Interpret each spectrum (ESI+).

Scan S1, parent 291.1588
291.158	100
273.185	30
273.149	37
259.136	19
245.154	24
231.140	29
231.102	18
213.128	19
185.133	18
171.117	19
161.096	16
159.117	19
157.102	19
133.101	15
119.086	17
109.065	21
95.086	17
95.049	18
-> The ion is C17H23O4+. (p = 0.99). RT 8.5 min.

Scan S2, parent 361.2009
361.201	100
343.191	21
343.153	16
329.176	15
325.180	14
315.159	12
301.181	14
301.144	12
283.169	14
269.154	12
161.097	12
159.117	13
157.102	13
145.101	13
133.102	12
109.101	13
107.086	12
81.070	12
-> The ion is C21H29O5+. (p = 0.99). RT 8.6 min.

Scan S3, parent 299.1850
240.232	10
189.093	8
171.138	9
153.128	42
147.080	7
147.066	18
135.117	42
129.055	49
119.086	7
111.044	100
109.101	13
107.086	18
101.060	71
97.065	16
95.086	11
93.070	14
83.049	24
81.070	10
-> The ion is C16H27O5+. (p = 1.00). RT 8.6 min.

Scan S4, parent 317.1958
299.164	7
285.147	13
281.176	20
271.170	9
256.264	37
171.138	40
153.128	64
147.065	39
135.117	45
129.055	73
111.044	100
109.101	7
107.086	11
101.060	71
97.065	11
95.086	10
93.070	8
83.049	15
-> Ion C16H29O6+, likely [M+H]+ of C16H28O6; structure open. (p = 0.96). RT 8.6 min.

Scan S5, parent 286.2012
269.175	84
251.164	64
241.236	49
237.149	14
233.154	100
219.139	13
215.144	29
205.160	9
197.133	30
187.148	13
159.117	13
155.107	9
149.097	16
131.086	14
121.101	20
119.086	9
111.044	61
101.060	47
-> Ion C15H28NO4+, likely [M+NH4]+ of C15H24O4; structure open. (p = 0.84). RT 8.7 min.

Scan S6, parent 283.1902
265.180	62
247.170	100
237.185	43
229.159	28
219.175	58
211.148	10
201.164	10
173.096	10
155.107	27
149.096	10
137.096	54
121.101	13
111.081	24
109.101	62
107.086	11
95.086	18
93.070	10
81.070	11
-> The ion is C16H27O4+. (p = 1.00). RT 8.7 min.

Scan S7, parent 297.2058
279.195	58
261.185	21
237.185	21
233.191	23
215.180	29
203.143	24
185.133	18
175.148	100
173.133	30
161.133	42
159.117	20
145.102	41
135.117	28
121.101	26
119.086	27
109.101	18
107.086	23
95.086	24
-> The ion is C17H29O4+. (p = 0.97). RT 8.7 min.

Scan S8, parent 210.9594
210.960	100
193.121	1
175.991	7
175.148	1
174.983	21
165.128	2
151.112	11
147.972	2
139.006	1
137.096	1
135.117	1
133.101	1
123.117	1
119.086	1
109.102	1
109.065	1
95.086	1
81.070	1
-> Ion C6H6Cl3N2+, likely [M+H]+ of C6H5Cl3N2; structure open. (p = 0.99). RT 8.7 min.

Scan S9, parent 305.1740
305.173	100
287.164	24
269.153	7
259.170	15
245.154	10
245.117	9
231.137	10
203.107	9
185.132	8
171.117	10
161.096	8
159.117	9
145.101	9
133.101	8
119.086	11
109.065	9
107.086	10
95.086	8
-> No confident match or formula. RT 8.8 min.

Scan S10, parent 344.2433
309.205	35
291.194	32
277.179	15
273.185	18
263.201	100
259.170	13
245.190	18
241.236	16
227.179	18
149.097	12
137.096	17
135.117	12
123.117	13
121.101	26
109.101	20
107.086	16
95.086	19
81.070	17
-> Ion C18H34NO5+, likely [M+NH4]+ of C18H30O5; structure open. (p = 0.96). RT 8.8 min.

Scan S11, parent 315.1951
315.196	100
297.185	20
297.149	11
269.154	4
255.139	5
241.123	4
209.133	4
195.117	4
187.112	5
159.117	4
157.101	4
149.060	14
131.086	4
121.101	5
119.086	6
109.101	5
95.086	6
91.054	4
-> The ion is C20H27O3+. (p = 1.00). RT 8.8 min.
Ranked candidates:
- 4-Oxoretinoic acid, CC(C=CC1=C(C)C(=O)CCC1(C)C)=CC=CC(C)=CC(=O)O as [M+H]+: 0.16
- C=C1C2CC(=O)C3(CCC4C(C)(C)C(O)C(=O)CC4(C)C3C2)C1O as [M+H-H2O]+: 0.06
- Glaucocalyxin A, C=C1C(=O)C23C(O)CC4C(C)(C)C(=O)CCC4(C)C2CCC1C3O as [M+H-H2O]+: 0.04
- none of these: 0.74

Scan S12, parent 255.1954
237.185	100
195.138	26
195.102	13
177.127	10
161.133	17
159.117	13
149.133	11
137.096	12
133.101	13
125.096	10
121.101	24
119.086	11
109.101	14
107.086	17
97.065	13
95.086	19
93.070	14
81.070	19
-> Ion C15H27O3+, likely [M+H]+ of C15H26O3; structure open. (p = 0.71). RT 8.8 min.

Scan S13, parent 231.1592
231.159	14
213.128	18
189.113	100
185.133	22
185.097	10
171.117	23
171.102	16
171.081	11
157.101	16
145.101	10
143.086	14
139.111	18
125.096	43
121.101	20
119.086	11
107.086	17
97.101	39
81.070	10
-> Ion C12H23O4+, likely [M+H]+ of C12H22O4; structure open. (p = 0.97). RT 8.9 min.
Ranked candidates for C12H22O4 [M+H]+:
- 10-ethoxy-10-oxodecanoic acid, CCOC(=O)CCCCCCCCC(=O)O: 0.08
- Dodecanedioic acid, O=C(O)CCCCCCCCCCC(=O)O: 0.08
- 9-oxo-9-propoxynonanoic acid, CCCOC(=O)CCCCCCCC(=O)O (in silico): 0.05
- 9-oxo-9-propan-2-yloxynonanoic acid, CC(C)OC(=O)CCCCCCCC(=O)O (in silico): 0.05
- 9-O-ethyl 1-O-methyl nonanedioate, CCOC(=O)CCCCCCCC(=O)OC: 0.03
- none of these: 0.71

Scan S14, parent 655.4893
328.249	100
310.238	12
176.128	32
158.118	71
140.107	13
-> The ion is C36H67N2O8+. (p = 0.99). RT 8.9 min.

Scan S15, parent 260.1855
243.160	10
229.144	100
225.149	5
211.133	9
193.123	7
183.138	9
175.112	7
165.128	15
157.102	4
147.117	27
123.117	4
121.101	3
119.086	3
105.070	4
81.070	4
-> The ion is C13H26NO4+. (p = 1.00). RT 9.0 min.

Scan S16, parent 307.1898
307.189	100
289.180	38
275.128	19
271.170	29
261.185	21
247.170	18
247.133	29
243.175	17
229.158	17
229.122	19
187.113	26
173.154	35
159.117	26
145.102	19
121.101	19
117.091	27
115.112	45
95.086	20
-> Unknown. RT 9.0 min.

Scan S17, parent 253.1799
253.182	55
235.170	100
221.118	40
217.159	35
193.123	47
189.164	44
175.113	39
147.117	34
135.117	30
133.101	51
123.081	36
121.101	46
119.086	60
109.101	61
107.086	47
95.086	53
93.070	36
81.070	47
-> Unknown. RT 9.0 min.

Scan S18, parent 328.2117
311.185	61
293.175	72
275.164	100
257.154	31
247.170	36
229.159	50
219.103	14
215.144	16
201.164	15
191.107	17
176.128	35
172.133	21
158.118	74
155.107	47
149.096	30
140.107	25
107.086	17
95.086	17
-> The ion is C17H30NO5+. (p = 0.98). RT 9.1 min.

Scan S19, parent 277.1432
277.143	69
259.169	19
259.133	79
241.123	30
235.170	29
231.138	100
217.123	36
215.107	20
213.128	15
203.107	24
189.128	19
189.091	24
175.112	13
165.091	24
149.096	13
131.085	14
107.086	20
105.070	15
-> Level 3: related to the [M+H]+ ion of a known compound, CC(C(=O)O)=C1CCC2(C)CCC(=O)C(C)C2C1=O, with +C (+12.0000 Da). Formula C16H20O4, [M+H]+. The scaffold is a hypothesis. RT 9.1 min.

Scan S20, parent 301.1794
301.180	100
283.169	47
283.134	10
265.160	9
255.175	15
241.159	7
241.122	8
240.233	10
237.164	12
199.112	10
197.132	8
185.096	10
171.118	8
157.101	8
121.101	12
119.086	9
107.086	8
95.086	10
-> The ion is C19H25O3+. (p = 1.00). RT 9.1 min.

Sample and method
Source given for the study: environmental samples
Instrument: Q-Exactive
Preparation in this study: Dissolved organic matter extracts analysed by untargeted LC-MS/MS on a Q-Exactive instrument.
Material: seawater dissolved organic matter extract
Method: Q-Exactive LC-MS/MS
Project: DOM Scripps Pier - 02162016
